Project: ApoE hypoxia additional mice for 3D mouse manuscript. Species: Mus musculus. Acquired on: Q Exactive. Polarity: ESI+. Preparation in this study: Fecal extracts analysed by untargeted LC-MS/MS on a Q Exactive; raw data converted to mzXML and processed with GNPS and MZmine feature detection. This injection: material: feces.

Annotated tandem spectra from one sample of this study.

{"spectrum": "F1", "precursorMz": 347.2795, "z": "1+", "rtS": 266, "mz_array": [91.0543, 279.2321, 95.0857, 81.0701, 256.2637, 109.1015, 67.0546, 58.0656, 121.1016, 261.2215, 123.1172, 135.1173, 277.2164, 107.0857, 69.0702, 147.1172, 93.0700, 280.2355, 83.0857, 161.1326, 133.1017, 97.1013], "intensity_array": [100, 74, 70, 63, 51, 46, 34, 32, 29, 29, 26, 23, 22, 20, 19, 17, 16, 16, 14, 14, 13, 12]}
C19H39O5+; most likely C19H38O5 as [M+H]+. No structure assigned. Likely class: Fatty Acyls.
Assigned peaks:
- m/z 67.0546 C5H7+
- m/z 69.0702 C5H9+
- m/z 81.0701 C6H9+
- m/z 83.0857 C6H11+
- m/z 91.0543 C7H7+
- m/z 93.0700 C7H9+
- m/z 95.0857 C7H11+
- m/z 97.1013 C7H13+
- m/z 107.0857 C8H11+
- m/z 109.1015 C8H13+
- m/z 121.1016 C9H13+
- m/z 123.1172 C9H15+
- m/z 133.1017 C10H13+
- m/z 135.1173 C10H15+
- m/z 147.1172 C11H15+
- m/z 161.1326 C12H17+ (loss of C7H22O5)
- m/z 261.2215 C18H29O+ (loss of CH10O4)
- m/z 277.2164 C18H29O2+ (loss of CH10O3)
- m/z 279.2321 C18H31O2+ (loss of CH8O3)

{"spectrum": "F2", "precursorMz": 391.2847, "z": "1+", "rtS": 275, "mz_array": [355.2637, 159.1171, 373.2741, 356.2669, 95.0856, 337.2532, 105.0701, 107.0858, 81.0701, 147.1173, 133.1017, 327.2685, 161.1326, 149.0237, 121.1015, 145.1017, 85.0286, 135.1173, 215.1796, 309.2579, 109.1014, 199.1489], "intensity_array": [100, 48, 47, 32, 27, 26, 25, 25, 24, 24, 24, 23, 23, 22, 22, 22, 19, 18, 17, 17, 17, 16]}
Precursor ion composition C24H39O4+; no structure assigned.
Assigned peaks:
- m/z 81.0701 C6H9+
- m/z 85.0286 C4H5O2+
- m/z 95.0856 C7H11+
- m/z 105.0701 C8H9+
- m/z 107.0858 C8H11+
- m/z 109.1014 C8H13+
- m/z 121.1015 C9H13+
- m/z 133.1017 C10H13+
- m/z 135.1173 C10H15+
- m/z 145.1017 C11H13+
- m/z 147.1173 C11H15+
- m/z 149.0237 C8H5O3+
- m/z 159.1171 C12H15+
- m/z 161.1326 C12H17+
- m/z 199.1489 C15H19+ (loss of C9H20O4)
- m/z 215.1796 C16H23+ (loss of C8H16O4)
- m/z 309.2579 C23H33+ (loss of CH6O4)
- m/z 327.2685 C23H35O+ (loss of CH2O2 + H2O)
- m/z 337.2532 C24H33O+ (loss of 3 H2O)
- m/z 355.2637 C24H35O2+ (loss of 2 H2O)
- m/z 373.2741 C24H37O3+ (loss of H2O)

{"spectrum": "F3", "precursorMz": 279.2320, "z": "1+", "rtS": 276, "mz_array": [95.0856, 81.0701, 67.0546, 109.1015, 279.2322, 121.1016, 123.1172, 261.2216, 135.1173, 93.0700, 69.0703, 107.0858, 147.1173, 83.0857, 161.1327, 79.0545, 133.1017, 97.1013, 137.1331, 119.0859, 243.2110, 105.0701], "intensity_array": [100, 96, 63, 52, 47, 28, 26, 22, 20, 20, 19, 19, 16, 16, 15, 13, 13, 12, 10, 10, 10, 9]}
Ion formula C18H31O2+; adduct and structure open. Likely class: Fatty Acyls. May be an in-source fragment.
Assigned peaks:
- m/z 67.0546 C5H7+
- m/z 69.0703 C5H9+
- m/z 79.0545 C6H7+
- m/z 81.0701 C6H9+ (loss of C12H22O2)
- m/z 83.0857 C6H11+ (loss of C12H20O2)
- m/z 93.0700 C7H9+ (loss of C11H22O2)
- m/z 95.0856 C7H11+ (loss of C11H20O2)
- m/z 97.1013 C7H13+ (loss of C11H18O2)
- m/z 105.0701 C8H9+ (loss of C10H22O2)
- m/z 107.0858 C8H11+ (loss of C10H20O2)
- m/z 109.1015 C8H13+ (loss of C10H18O2)
- m/z 119.0859 C9H11+ (loss of C9H20O2)
- m/z 121.1016 C9H13+ (loss of C9H18O2)
- m/z 123.1172 C9H15+ (loss of C9H16O2)
- m/z 133.1017 C10H13+ (loss of C8H18O2)
- m/z 135.1173 C10H15+ (loss of C8H16O2)
- m/z 137.1331 C10H17+ (loss of C8H14O2)
- m/z 147.1173 C11H15+ (loss of C7H16O2)
- m/z 161.1327 C12H17+ (loss of C6H14O2)
- m/z 243.2110 C18H27+ (loss of 2 H2O)
- m/z 261.2216 C18H29O+ (loss of H2O)
- m/z 279.2322 C18H31O2+ precursor

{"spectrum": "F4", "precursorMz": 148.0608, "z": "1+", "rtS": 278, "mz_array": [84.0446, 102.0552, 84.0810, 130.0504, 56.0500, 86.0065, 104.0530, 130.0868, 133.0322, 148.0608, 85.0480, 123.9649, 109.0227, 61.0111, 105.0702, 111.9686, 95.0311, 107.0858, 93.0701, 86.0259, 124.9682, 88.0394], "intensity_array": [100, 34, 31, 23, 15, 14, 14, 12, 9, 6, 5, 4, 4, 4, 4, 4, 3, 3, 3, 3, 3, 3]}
glutamic acid, NC(CCC(=O)O)C(=O)O; C5H9NO4, [M+H]+. No standard was run. Likely class: Carboxylic acids and derivatives.
Candidates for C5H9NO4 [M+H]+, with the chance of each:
- 97% glutamic acid, NC(CCC(=O)O)C(=O)O
- 3% not listed
Assigned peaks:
- m/z 56.0500 C3H6N+ (loss of C2H4O4)
- m/z 84.0446 C4H6NO+ (loss of CH2O2 + H2O)
- m/z 102.0552 C4H8NO2+ (loss of CH2O2)
- m/z 130.0504 C5H8NO3+ (loss of H2O)
- m/z 148.0608 C5H10NO4+ precursor

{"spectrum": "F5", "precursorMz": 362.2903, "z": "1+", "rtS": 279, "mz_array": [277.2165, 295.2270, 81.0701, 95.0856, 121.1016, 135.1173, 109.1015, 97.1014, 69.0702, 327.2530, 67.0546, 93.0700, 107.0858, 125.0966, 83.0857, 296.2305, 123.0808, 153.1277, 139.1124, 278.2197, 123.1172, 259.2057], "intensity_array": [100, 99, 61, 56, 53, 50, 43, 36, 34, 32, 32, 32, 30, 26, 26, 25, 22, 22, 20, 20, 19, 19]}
C19H40NO5+; most likely C19H36O5 as [M+NH4]+. No structure assigned. Likely class: Fatty Acyls.
Assigned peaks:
- m/z 67.0546 C5H7+
- m/z 69.0702 C5H9+
- m/z 81.0701 C6H9+
- m/z 83.0857 C6H11+
- m/z 93.0700 C7H9+
- m/z 95.0856 C7H11+
- m/z 97.1014 C7H13+
- m/z 107.0858 C8H11+
- m/z 109.1015 C8H13+
- m/z 121.1016 C9H13+
- m/z 123.0808 C8H11O+
- m/z 123.1172 C9H15+
- m/z 125.0966 C8H13O+
- m/z 135.1173 C10H15+
- m/z 139.1124 C9H15O+
- m/z 153.1277 C10H17O+
- m/z 259.2057 C18H27O+ (loss of CH13NO4)
- m/z 277.2165 C18H29O2+ (loss of CH11NO3)
- m/z 295.2270 C18H31O3+ (loss of CH9NO2)
- m/z 327.2530 C19H35O4+ (loss of H2O + NH3)

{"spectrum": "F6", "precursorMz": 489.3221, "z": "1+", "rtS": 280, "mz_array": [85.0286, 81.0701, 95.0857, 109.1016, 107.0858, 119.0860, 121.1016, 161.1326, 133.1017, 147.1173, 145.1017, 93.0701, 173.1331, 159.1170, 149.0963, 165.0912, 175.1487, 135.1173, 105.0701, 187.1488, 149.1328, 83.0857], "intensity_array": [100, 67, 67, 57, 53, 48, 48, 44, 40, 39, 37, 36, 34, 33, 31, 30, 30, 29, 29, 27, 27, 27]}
Level 4: C29H45O6+.
Assigned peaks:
- m/z 81.0701 C6H9+
- m/z 83.0857 C6H11+
- m/z 85.0286 C4H5O2+
- m/z 93.0701 C7H9+
- m/z 95.0857 C7H11+
- m/z 105.0701 C8H9+
- m/z 107.0858 C8H11+
- m/z 109.1016 C8H13+
- m/z 119.0860 C9H11+
- m/z 121.1016 C9H13+
- m/z 133.1017 C10H13+
- m/z 135.1173 C10H15+
- m/z 145.1017 C11H13+
- m/z 147.1173 C11H15+
- m/z 149.0963 C10H13O+
- m/z 149.1328 C11H17+
- m/z 159.1170 C12H15+
- m/z 161.1326 C12H17+
- m/z 165.0912 C10H13O2+
- m/z 173.1331 C13H17+
- m/z 175.1487 C13H19+
- m/z 187.1488 C14H19+

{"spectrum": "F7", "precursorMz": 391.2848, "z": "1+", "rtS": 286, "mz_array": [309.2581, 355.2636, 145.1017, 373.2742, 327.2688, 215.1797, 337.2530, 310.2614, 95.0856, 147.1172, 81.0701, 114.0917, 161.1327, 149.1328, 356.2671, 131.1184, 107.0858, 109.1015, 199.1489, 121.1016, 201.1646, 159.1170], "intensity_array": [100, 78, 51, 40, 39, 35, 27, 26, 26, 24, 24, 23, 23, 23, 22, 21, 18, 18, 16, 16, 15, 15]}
C24H38O4, seen as [M+H]+. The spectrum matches 12-Ketolithocholic acid, C12(C)C(=O)CC3C(CCC4CC(O)CCC43C)C1CCC2C(C)CCC(=O)O (MSI level 2). Compound class: Lipids and lipid-like molecules > Steroids and steroid derivatives.
Assigned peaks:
- m/z 81.0701 C6H9+
- m/z 95.0856 C7H11+
- m/z 107.0858 C8H11+
- m/z 109.1015 C8H13+
- m/z 121.1016 C9H13+
- m/z 145.1017 C11H13+
- m/z 147.1172 C11H15+
- m/z 149.1328 C11H17+
- m/z 159.1170 C12H15+
- m/z 161.1327 C12H17+
- m/z 199.1489 C15H19+ (loss of C9H20O4)
- m/z 201.1646 C15H21+ (loss of C9H18O4)
- m/z 215.1797 C16H23+ (loss of C8H16O4)
- m/z 309.2581 C23H33+ (loss of CH6O4)
- m/z 327.2688 C23H35O+ (loss of CH2O2 + H2O)
- m/z 337.2530 C24H33O+ (loss of 3 H2O)
- m/z 355.2636 C24H35O2+ (loss of 2 H2O)
- m/z 373.2742 C24H37O3+ (loss of H2O)

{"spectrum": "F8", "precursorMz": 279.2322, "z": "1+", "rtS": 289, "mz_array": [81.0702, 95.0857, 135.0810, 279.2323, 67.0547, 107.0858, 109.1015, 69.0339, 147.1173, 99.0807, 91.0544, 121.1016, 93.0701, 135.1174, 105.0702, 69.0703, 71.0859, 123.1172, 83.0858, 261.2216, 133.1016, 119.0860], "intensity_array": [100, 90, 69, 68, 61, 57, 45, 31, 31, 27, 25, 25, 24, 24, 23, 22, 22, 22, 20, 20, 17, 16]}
Ion formula C18H31O2+; adduct and structure open.
Assigned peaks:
- m/z 67.0547 C5H7+
- m/z 69.0339 C4H5O+
- m/z 69.0703 C5H9+
- m/z 71.0859 C5H11+
- m/z 81.0702 C6H9+ (loss of C12H22O2)
- m/z 83.0858 C6H11+ (loss of C12H20O2)
- m/z 91.0544 C7H7+ (loss of C11H24O2)
- m/z 93.0701 C7H9+ (loss of C11H22O2)
- m/z 95.0857 C7H11+ (loss of C11H20O2)
- m/z 99.0807 C6H11O+ (loss of C12H20O)
- m/z 105.0702 C8H9+ (loss of C10H22O2)
- m/z 107.0858 C8H11+ (loss of C10H20O2)
- m/z 109.1015 C8H13+ (loss of C10H18O2)
- m/z 119.0860 C9H11+ (loss of C9H20O2)
- m/z 121.1016 C9H13+ (loss of C9H18O2)
- m/z 123.1172 C9H15+ (loss of C9H16O2)
- m/z 133.1016 C10H13+ (loss of C8H18O2)
- m/z 135.0810 C9H11O+ (loss of C9H20O)
- m/z 135.1174 C10H15+ (loss of C8H16O2)
- m/z 147.1173 C11H15+ (loss of C7H16O2)
- m/z 261.2216 C18H29O+ (loss of H2O)
- m/z 279.2323 C18H31O2+ precursor

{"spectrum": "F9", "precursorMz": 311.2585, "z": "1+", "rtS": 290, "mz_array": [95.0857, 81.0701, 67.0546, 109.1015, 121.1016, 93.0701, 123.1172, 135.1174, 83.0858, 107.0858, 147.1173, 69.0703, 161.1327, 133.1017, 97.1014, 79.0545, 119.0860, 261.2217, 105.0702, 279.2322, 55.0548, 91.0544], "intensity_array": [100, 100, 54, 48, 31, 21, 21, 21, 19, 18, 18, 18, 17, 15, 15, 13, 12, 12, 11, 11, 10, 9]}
Ion formula C19H35O3+; adduct and structure open. Likely class: Fatty Acyls.
Assigned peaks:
- m/z 55.0548 C4H7+
- m/z 67.0546 C5H7+
- m/z 69.0703 C5H9+
- m/z 79.0545 C6H7+
- m/z 81.0701 C6H9+
- m/z 83.0858 C6H11+
- m/z 91.0544 C7H7+
- m/z 93.0701 C7H9+
- m/z 95.0857 C7H11+
- m/z 97.1014 C7H13+
- m/z 105.0702 C8H9+
- m/z 107.0858 C8H11+
- m/z 109.1015 C8H13+
- m/z 119.0860 C9H11+ (loss of C10H24O3)
- m/z 121.1016 C9H13+ (loss of C10H22O3)
- m/z 123.1172 C9H15+ (loss of C10H20O3)
- m/z 133.1017 C10H13+ (loss of C9H22O3)
- m/z 135.1174 C10H15+ (loss of C9H20O3)
- m/z 147.1173 C11H15+ (loss of C8H20O3)
- m/z 161.1327 C12H17+ (loss of C7H18O3)
- m/z 261.2217 C18H29O+ (loss of CH6O2)
- m/z 279.2322 C18H31O2+ (loss of CH4O)

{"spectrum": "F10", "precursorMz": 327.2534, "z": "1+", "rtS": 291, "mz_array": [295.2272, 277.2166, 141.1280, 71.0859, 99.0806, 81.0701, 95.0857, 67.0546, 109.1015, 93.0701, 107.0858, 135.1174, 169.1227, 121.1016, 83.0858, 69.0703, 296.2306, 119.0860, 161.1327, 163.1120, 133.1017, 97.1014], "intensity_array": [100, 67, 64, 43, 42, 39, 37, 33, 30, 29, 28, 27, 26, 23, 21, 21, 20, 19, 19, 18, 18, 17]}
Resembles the [M+H-H2O]+ spectrum of FA 18:1;O methyl ester (m/z 295.2632); the precursor differs by +O2. Ion formula C19H35O4+. The link is tentative.
Assigned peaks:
- m/z 67.0546 C5H7+
- m/z 69.0703 C5H9+
- m/z 71.0859 C5H11+
- m/z 81.0701 C6H9+
- m/z 83.0858 C6H11+
- m/z 93.0701 C7H9+
- m/z 95.0857 C7H11+
- m/z 97.1014 C7H13+
- m/z 107.0858 C8H11+
- m/z 109.1015 C8H13+
- m/z 119.0860 C9H11+
- m/z 121.1016 C9H13+
- m/z 133.1017 C10H13+ (loss of C9H22O4)
- m/z 135.1174 C10H15+ (loss of C9H20O4)
- m/z 161.1327 C12H17+ (loss of C7H18O4)
- m/z 169.1227 C10H17O2+ (loss of C9H18O2)
- m/z 277.2166 C18H29O2+ (loss of CH6O2)
- m/z 295.2272 C18H31O3+ (loss of CH4O)

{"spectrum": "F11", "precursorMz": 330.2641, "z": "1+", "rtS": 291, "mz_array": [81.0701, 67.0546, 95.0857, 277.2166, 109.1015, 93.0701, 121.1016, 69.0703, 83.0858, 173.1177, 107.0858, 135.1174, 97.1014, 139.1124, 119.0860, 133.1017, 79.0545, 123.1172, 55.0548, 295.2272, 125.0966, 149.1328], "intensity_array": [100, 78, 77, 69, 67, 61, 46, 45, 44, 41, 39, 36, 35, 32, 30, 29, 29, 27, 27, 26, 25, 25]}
Ion formula C18H36NO4+; adduct and structure open.
Assigned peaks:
- m/z 55.0548 C4H7+
- m/z 67.0546 C5H7+
- m/z 69.0703 C5H9+
- m/z 79.0545 C6H7+
- m/z 81.0701 C6H9+
- m/z 83.0858 C6H11+
- m/z 93.0701 C7H9+
- m/z 95.0857 C7H11+
- m/z 97.1014 C7H13+
- m/z 107.0858 C8H11+
- m/z 109.1015 C8H13+
- m/z 119.0860 C9H11+
- m/z 121.1016 C9H13+
- m/z 123.1172 C9H15+
- m/z 125.0966 C8H13O+
- m/z 133.1017 C10H13+ (loss of C8H23NO4)
- m/z 135.1174 C10H15+ (loss of C8H21NO4)
- m/z 139.1124 C9H15O+ (loss of C9H21NO3)
- m/z 149.1328 C11H17+ (loss of C7H19NO4)
- m/z 173.1177 C9H17O3+ (loss of C9H19NO)
- m/z 277.2166 C18H29O2+ (loss of 2 H2O + NH3)
- m/z 295.2272 C18H31O3+ (loss of H2O + NH3)

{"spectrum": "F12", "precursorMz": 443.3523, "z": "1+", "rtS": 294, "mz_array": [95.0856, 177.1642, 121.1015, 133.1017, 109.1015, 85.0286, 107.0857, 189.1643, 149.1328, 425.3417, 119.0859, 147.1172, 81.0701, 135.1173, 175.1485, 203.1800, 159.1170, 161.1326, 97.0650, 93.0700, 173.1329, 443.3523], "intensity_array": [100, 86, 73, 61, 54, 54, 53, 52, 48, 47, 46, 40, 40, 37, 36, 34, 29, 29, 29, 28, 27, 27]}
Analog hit: 22-Hydoxy-2-hopen-1-one | CC(C)(O)C1CCC2(C)C1CCC1(C)C2CCC2C3(C)C(=O)C=CC(C)(C)C3CCC21C | [M+H]+ | delta +1.9793 | +O -CH2. Likely C29H46O3, observed as [M+H]+. The scaffold is a hypothesis.
Assigned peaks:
- m/z 81.0701 C6H9+
- m/z 93.0700 C7H9+
- m/z 95.0856 C7H11+
- m/z 97.0650 C6H9O+
- m/z 107.0857 C8H11+
- m/z 109.1015 C8H13+
- m/z 119.0859 C9H11+
- m/z 121.1015 C9H13+
- m/z 133.1017 C10H13+
- m/z 135.1173 C10H15+
- m/z 147.1172 C11H15+
- m/z 149.1328 C11H17+
- m/z 159.1170 C12H15+
- m/z 161.1326 C12H17+
- m/z 173.1329 C13H17+
- m/z 175.1485 C13H19+
- m/z 177.1642 C13H21+
- m/z 189.1643 C14H21+
- m/z 203.1800 C15H23+
- m/z 425.3417 C29H45O2+ (loss of H2O)
- m/z 443.3523 C29H47O3+ precursor

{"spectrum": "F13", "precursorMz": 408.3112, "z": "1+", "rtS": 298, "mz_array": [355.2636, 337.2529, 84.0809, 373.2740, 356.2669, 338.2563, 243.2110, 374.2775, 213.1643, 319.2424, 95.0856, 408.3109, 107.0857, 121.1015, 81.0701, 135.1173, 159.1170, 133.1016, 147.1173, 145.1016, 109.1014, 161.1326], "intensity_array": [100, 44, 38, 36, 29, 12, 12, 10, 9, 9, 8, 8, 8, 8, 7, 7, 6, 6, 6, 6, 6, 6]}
Ion formula C24H42NO4+; adduct and structure open. Likely class: Steroids and steroid derivatives.
Assigned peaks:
- m/z 81.0701 C6H9+
- m/z 95.0856 C7H11+
- m/z 107.0857 C8H11+
- m/z 109.1014 C8H13+
- m/z 121.1015 C9H13+
- m/z 133.1016 C10H13+
- m/z 135.1173 C10H15+
- m/z 145.1016 C11H13+
- m/z 147.1173 C11H15+
- m/z 159.1170 C12H15+
- m/z 161.1326 C12H17+
- m/z 213.1643 C16H21+ (loss of C8H21NO4)
- m/z 243.2110 C18H27+ (loss of C6H15NO4)
- m/z 319.2424 C24H31+ (loss of H11NO4)
- m/z 337.2529 C24H33O+ (loss of H9NO3)
- m/z 355.2636 C24H35O2+ (loss of 2 H2O + NH3)
- m/z 373.2740 C24H37O3+ (loss of H2O + NH3)
- m/z 408.3109 C24H42NO4+ precursor

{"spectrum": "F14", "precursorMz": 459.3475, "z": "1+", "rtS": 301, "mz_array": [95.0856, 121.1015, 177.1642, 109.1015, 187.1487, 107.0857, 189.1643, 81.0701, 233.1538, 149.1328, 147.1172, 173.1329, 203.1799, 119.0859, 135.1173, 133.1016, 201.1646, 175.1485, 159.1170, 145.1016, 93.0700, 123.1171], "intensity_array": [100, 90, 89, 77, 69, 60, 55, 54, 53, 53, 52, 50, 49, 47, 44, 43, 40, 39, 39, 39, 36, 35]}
C29H47O4+; most likely C29H46O4 as [M+H]+. No structure assigned.
Assigned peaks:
- m/z 81.0701 C6H9+
- m/z 93.0700 C7H9+
- m/z 95.0856 C7H11+
- m/z 107.0857 C8H11+
- m/z 109.1015 C8H13+
- m/z 119.0859 C9H11+
- m/z 121.1015 C9H13+
- m/z 123.1171 C9H15+
- m/z 133.1016 C10H13+
- m/z 135.1173 C10H15+
- m/z 145.1016 C11H13+
- m/z 147.1172 C11H15+
- m/z 149.1328 C11H17+
- m/z 159.1170 C12H15+
- m/z 173.1329 C13H17+
- m/z 175.1485 C13H19+
- m/z 177.1642 C13H21+
- m/z 187.1487 C14H19+
- m/z 189.1643 C14H21+
- m/z 201.1646 C15H21+
- m/z 203.1799 C15H23+
- m/z 233.1538 C15H21O2+

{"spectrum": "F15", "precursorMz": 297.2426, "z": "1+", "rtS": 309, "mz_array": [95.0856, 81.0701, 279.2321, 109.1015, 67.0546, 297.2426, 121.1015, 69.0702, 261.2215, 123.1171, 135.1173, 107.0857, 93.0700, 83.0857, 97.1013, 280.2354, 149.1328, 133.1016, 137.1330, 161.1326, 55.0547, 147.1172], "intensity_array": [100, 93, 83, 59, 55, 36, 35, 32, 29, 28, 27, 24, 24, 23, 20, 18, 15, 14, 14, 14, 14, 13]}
Ion formula C18H33O3+; adduct and structure open.
Assigned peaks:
- m/z 55.0547 C4H7+
- m/z 67.0546 C5H7+
- m/z 69.0702 C5H9+
- m/z 81.0701 C6H9+
- m/z 83.0857 C6H11+
- m/z 93.0700 C7H9+
- m/z 95.0856 C7H11+
- m/z 97.1013 C7H13+
- m/z 107.0857 C8H11+ (loss of C10H22O3)
- m/z 109.1015 C8H13+ (loss of C10H20O3)
- m/z 121.1015 C9H13+ (loss of C9H20O3)
- m/z 123.1171 C9H15+ (loss of C9H18O3)
- m/z 133.1016 C10H13+ (loss of C8H20O3)
- m/z 135.1173 C10H15+ (loss of C8H18O3)
- m/z 137.1330 C10H17+ (loss of C8H16O3)
- m/z 147.1172 C11H15+ (loss of C7H18O3)
- m/z 149.1328 C11H17+ (loss of C7H16O3)
- m/z 161.1326 C12H17+ (loss of C6H16O3)
- m/z 261.2215 C18H29O+ (loss of 2 H2O)
- m/z 279.2321 C18H31O2+ (loss of H2O)
- m/z 297.2426 C18H33O3+ precursor

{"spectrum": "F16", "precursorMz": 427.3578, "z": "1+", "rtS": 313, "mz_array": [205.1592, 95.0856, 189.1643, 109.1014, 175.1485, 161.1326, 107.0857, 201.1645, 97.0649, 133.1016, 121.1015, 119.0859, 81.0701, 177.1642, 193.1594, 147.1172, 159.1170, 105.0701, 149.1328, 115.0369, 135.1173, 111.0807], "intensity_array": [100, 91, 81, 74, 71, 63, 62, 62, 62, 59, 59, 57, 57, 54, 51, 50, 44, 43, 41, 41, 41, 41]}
Ion formula C29H47O2+; adduct and structure open. Likely class: Prenol lipids.
Assigned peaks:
- m/z 81.0701 C6H9+
- m/z 95.0856 C7H11+
- m/z 97.0649 C6H9O+
- m/z 105.0701 C8H9+
- m/z 107.0857 C8H11+
- m/z 109.1014 C8H13+
- m/z 111.0807 C7H11O+
- m/z 119.0859 C9H11+
- m/z 121.1015 C9H13+
- m/z 133.1016 C10H13+
- m/z 135.1173 C10H15+
- m/z 147.1172 C11H15+
- m/z 149.1328 C11H17+
- m/z 159.1170 C12H15+
- m/z 161.1326 C12H17+
- m/z 175.1485 C13H19+
- m/z 177.1642 C13H21+
- m/z 189.1643 C14H21+
- m/z 193.1594 C13H21O+
- m/z 201.1645 C15H21+
- m/z 205.1592 C14H21O+

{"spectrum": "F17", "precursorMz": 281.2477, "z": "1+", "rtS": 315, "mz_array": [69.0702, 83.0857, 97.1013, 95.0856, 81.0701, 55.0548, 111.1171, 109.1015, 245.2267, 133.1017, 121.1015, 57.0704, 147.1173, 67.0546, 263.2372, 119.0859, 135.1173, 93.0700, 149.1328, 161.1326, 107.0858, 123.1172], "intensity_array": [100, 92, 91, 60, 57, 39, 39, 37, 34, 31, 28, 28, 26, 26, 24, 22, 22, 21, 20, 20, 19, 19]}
Ion formula C18H33O2+; adduct and structure open.
Assigned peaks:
- m/z 55.0548 C4H7+
- m/z 57.0704 C4H9+
- m/z 67.0546 C5H7+
- m/z 69.0702 C5H9+
- m/z 81.0701 C6H9+
- m/z 83.0857 C6H11+ (loss of C12H22O2)
- m/z 93.0700 C7H9+ (loss of C11H24O2)
- m/z 95.0856 C7H11+ (loss of C11H22O2)
- m/z 97.1013 C7H13+ (loss of C11H20O2)
- m/z 107.0858 C8H11+ (loss of C10H22O2)
- m/z 109.1015 C8H13+ (loss of C10H20O2)
- m/z 111.1171 C8H15+ (loss of C10H18O2)
- m/z 119.0859 C9H11+ (loss of C9H22O2)
- m/z 121.1015 C9H13+ (loss of C9H20O2)
- m/z 123.1172 C9H15+ (loss of C9H18O2)
- m/z 133.1017 C10H13+ (loss of C8H20O2)
- m/z 135.1173 C10H15+ (loss of C8H18O2)
- m/z 147.1173 C11H15+ (loss of C7H18O2)
- m/z 149.1328 C11H17+ (loss of C7H16O2)
- m/z 245.2267 C18H29+ (loss of 2 H2O)
- m/z 263.2372 C18H31O+ (loss of H2O)

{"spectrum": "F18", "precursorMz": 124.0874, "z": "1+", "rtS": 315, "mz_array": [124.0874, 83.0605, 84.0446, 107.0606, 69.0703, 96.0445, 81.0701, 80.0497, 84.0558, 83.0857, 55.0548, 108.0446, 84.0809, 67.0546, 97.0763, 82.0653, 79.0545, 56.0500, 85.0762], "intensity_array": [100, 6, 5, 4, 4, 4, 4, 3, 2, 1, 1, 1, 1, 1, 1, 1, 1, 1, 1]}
Ion formula C6H10N3+; adduct and structure open. Likely class: Diazines.
Assigned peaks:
- m/z 55.0548 C4H7+ (loss of C2H3N3)
- m/z 56.0500 C3H6N+ (loss of C3H4N2)
- m/z 67.0546 C5H7+ (loss of CH3N3)
- m/z 69.0703 C5H9+ (loss of CHN3)
- m/z 80.0497 C5H6N+ (loss of CH4N2)
- m/z 82.0653 C5H8N+ (loss of CH2N2)
- m/z 83.0605 C4H7N2+ (loss of C2H3N)
- m/z 84.0558 C3H6N3+ (loss of C3H4)
- m/z 84.0809 C5H10N+ (loss of CN2)
- m/z 85.0762 C4H9N2+ (loss of C2HN)
- m/z 97.0763 C5H9N2+ (loss of HCN)
- m/z 107.0606 C6H7N2+ (loss of NH3)
- m/z 124.0874 C6H10N3+ precursor

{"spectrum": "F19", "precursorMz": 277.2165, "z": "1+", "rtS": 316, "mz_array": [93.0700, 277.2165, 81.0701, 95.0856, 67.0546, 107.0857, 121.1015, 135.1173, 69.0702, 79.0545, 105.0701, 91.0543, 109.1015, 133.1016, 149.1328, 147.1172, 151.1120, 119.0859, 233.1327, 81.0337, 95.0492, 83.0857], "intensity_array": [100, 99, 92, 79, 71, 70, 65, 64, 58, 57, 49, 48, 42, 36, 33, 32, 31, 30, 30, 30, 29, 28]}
Ion formula C18H29O2+; adduct and structure open. Likely class: Fatty Acyls.
Assigned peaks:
- m/z 67.0546 C5H7+
- m/z 69.0702 C5H9+
- m/z 79.0545 C6H7+ (loss of C12H22O2)
- m/z 81.0337 C5H5O+ (loss of C13H24O)
- m/z 81.0701 C6H9+ (loss of C12H20O2)
- m/z 83.0857 C6H11+ (loss of C12H18O2)
- m/z 91.0543 C7H7+ (loss of C11H22O2)
- m/z 93.0700 C7H9+ (loss of C11H20O2)
- m/z 95.0492 C6H7O+ (loss of C12H22O)
- m/z 95.0856 C7H11+ (loss of C11H18O2)
- m/z 105.0701 C8H9+ (loss of C10H20O2)
- m/z 107.0857 C8H11+ (loss of C10H18O2)
- m/z 109.1015 C8H13+ (loss of C10H16O2)
- m/z 119.0859 C9H11+ (loss of C9H18O2)
- m/z 121.1015 C9H13+ (loss of C9H16O2)
- m/z 133.1016 C10H13+ (loss of C8H16O2)
- m/z 135.1173 C10H15+ (loss of C8H14O2)
- m/z 147.1172 C11H15+ (loss of C7H14O2)
- m/z 149.1328 C11H17+ (loss of C7H12O2)
- m/z 151.1120 C10H15O+ (loss of C8H14O)
- m/z 277.2165 C18H29O2+ precursor

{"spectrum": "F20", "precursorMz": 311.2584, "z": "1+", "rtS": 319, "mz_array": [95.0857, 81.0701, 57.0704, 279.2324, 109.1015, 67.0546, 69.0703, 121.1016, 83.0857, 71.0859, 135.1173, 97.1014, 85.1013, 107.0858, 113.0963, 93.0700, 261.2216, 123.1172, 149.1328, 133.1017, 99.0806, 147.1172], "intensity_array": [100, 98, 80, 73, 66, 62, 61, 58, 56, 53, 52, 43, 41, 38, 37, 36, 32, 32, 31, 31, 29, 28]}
Ion formula C19H35O3+; adduct and structure open. Likely class: Fatty Acyls.
Assigned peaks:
- m/z 57.0704 C4H9+
- m/z 67.0546 C5H7+
- m/z 69.0703 C5H9+
- m/z 71.0859 C5H11+
- m/z 81.0701 C6H9+
- m/z 83.0857 C6H11+
- m/z 85.1013 C6H13+
- m/z 93.0700 C7H9+
- m/z 95.0857 C7H11+
- m/z 97.1014 C7H13+
- m/z 99.0806 C6H11O+
- m/z 107.0858 C8H11+
- m/z 109.1015 C8H13+
- m/z 113.0963 C7H13O+ (loss of C12H22O2)
- m/z 121.1016 C9H13+ (loss of C10H22O3)
- m/z 123.1172 C9H15+ (loss of C10H20O3)
- m/z 133.1017 C10H13+ (loss of C9H22O3)
- m/z 135.1173 C10H15+ (loss of C9H20O3)
- m/z 147.1172 C11H15+ (loss of C8H20O3)
- m/z 149.1328 C11H17+ (loss of C8H18O3)
- m/z 261.2216 C18H29O+ (loss of CH6O2)
- m/z 279.2324 C18H31O2+ (loss of CH4O)

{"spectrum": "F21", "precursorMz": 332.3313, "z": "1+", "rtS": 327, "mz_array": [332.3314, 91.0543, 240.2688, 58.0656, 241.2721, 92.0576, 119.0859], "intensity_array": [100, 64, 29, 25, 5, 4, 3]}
Ion formula C23H42N+; adduct and structure open. Likely class: Benzene and substituted derivatives.
Assigned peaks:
- m/z 58.0656 C3H8N+
- m/z 91.0543 C7H7+
- m/z 119.0859 C9H11+
- m/z 240.2688 C16H34N+ (loss of C7H8)
- m/z 332.3314 C23H42N+ precursor

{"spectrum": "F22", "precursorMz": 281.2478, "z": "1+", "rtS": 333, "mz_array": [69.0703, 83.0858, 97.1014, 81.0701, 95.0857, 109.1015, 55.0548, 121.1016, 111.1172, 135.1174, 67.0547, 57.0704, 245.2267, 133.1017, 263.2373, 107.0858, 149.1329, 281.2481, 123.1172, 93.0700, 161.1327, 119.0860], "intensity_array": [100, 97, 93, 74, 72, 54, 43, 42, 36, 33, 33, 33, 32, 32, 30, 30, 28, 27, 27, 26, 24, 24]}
Ion formula C18H33O2+; adduct and structure open. Likely class: Fatty Acyls.
Assigned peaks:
- m/z 55.0548 C4H7+
- m/z 57.0704 C4H9+
- m/z 67.0547 C5H7+
- m/z 69.0703 C5H9+
- m/z 81.0701 C6H9+
- m/z 83.0858 C6H11+ (loss of C12H22O2)
- m/z 93.0700 C7H9+ (loss of C11H24O2)
- m/z 95.0857 C7H11+ (loss of C11H22O2)
- m/z 97.1014 C7H13+ (loss of C11H20O2)
- m/z 107.0858 C8H11+ (loss of C10H22O2)
- m/z 109.1015 C8H13+ (loss of C10H20O2)
- m/z 111.1172 C8H15+ (loss of C10H18O2)
- m/z 119.0860 C9H11+ (loss of C9H22O2)
- m/z 121.1016 C9H13+ (loss of C9H20O2)
- m/z 123.1172 C9H15+ (loss of C9H18O2)
- m/z 133.1017 C10H13+ (loss of C8H20O2)
- m/z 135.1174 C10H15+ (loss of C8H18O2)
- m/z 149.1329 C11H17+ (loss of C7H16O2)
- m/z 245.2267 C18H29+ (loss of 2 H2O)
- m/z 263.2373 C18H31O+ (loss of H2O)
- m/z 281.2481 C18H33O2+ precursor

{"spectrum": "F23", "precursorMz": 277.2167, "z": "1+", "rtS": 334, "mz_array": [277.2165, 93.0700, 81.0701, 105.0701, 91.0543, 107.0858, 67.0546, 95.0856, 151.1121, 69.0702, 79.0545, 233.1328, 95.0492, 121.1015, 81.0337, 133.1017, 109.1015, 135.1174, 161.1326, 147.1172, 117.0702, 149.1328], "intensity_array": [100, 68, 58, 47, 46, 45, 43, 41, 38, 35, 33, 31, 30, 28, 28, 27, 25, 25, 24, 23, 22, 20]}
FA 18:3;O, C18H30O3, [M+H-H2O]+ (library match).
Assigned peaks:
- m/z 67.0546 C5H7+
- m/z 69.0702 C5H9+
- m/z 79.0545 C6H7+ (loss of C12H22O2)
- m/z 81.0337 C5H5O+ (loss of C13H24O)
- m/z 81.0701 C6H9+ (loss of C12H20O2)
- m/z 91.0543 C7H7+ (loss of C11H22O2)
- m/z 93.0700 C7H9+ (loss of C11H20O2)
- m/z 95.0492 C6H7O+ (loss of C12H22O)
- m/z 95.0856 C7H11+ (loss of C11H18O2)
- m/z 105.0701 C8H9+ (loss of C10H20O2)
- m/z 107.0858 C8H11+ (loss of C10H18O2)
- m/z 109.1015 C8H13+ (loss of C10H16O2)
- m/z 121.1015 C9H13+ (loss of C9H16O2)
- m/z 133.1017 C10H13+ (loss of C8H16O2)
- m/z 135.1174 C10H15+ (loss of C8H14O2)
- m/z 147.1172 C11H15+ (loss of C7H14O2)
- m/z 149.1328 C11H17+ (loss of C7H12O2)
- m/z 151.1121 C10H15O+ (loss of C8H14O)
- m/z 161.1326 C12H17+ (loss of C6H12O2)
- m/z 277.2165 C18H29O2+ precursor

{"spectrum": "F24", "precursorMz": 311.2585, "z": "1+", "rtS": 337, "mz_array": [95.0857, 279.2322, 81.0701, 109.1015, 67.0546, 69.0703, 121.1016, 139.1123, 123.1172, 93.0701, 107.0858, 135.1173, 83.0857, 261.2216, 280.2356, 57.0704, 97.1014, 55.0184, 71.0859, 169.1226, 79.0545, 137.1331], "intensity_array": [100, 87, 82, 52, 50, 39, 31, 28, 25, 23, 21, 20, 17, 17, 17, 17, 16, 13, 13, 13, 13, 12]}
Ion formula C19H35O3+; adduct and structure open.
Assigned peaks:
- m/z 55.0184 C3H3O+
- m/z 57.0704 C4H9+
- m/z 67.0546 C5H7+
- m/z 69.0703 C5H9+
- m/z 71.0859 C5H11+
- m/z 79.0545 C6H7+
- m/z 81.0701 C6H9+
- m/z 83.0857 C6H11+
- m/z 93.0701 C7H9+
- m/z 95.0857 C7H11+
- m/z 97.1014 C7H13+
- m/z 107.0858 C8H11+
- m/z 109.1015 C8H13+
- m/z 121.1016 C9H13+ (loss of C10H22O3)
- m/z 123.1172 C9H15+ (loss of C10H20O3)
- m/z 135.1173 C10H15+ (loss of C9H20O3)
- m/z 137.1331 C10H17+ (loss of C9H18O3)
- m/z 139.1123 C9H15O+ (loss of C10H20O2)
- m/z 169.1226 C10H17O2+ (loss of C9H18O)
- m/z 261.2216 C18H29O+ (loss of CH6O2)
- m/z 279.2322 C18H31O2+ (loss of CH4O)

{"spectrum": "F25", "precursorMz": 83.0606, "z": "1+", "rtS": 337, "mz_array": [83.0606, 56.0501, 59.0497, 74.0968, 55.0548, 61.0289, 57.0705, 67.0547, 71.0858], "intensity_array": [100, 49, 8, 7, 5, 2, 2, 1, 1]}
Ion formula C4H7N2+; adduct and structure open. Likely class: Azoles. May be an in-source fragment.
Assigned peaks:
- m/z 56.0501 C3H6N+ (loss of HCN)
- m/z 83.0606 C4H7N2+ precursor
